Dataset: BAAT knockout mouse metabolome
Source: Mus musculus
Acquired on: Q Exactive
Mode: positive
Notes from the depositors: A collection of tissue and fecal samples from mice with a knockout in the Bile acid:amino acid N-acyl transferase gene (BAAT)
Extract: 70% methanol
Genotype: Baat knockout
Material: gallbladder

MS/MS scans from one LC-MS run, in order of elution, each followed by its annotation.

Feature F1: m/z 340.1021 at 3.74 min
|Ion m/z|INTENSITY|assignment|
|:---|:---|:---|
|164.070|100|C9H10NO2+|
|85.028|26|C4H5O2+|
|340.102|13|C15H18NO8+ precursor|
|73.028|7|C3H5O2+|
|322.949|6||
|224.165|5||
|103.848|4||
|57.944|4||
|71.013|4||
Interpretation: Ion C15H18NO8+, likely [M+H]+ of C15H17NO8; structure open. Likely class: Organooxygen compounds.
Possible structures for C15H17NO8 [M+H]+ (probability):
O=C1CCc2cc(OC3OC(C(=O)O)C(O)C(O)C3O)ccc2N1: 29%
C=CC(=O)Nc1ccc(OC2OC(C(=O)O)C(O)C(O)C2O)cc1: 4%
5-Hydroxy-6-methoxyindole glucuronide, COc1cc2[nH]ccc2cc1OC1OC(C(=O)O)C(O)C(O)C1O: 4%
none of these: 63%

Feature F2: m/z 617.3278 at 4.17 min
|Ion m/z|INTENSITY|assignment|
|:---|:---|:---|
|70.065|100|C4H8N+|
|141.102|21|C7H13N2O+|
|169.097|14|C8H13N2O2+|
|617.330|13|C30H45N6O8+ precursor|
|452.251|11|C21H34N5O6+|
|72.081|11|C4H10N+|
|434.238|10|C21H32N5O5+|
|91.069|7||
|185.093|6|C8H13N2O3+|
|195.113|5|C10H15N2O2+|
Interpretation: Ion C30H45N6O8+, likely [M+H]+ of C30H44N6O8; structure open. Likely class: Polypeptides.
Possible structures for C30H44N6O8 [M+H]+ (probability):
CC(N)C(=O)N1CCCC1C(=O)N1CCCC1C(=O)NC(CO)C(=O)NC(C(=O)NC(Cc1ccccc1)C(=O)O)C(C)C (in silico): 20%
none of these: 80%

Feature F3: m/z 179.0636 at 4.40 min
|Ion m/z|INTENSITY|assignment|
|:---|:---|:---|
|179.064|100|C9H11N2S+ precursor|
|164.040|12|C8H8N2S+•|
|136.022|11|C7H6NS+|
|91.070|8||
|55.935|6||
Interpretation: Ion C9H11N2S+, likely [M+H]+ of C9H10N2S; structure open.
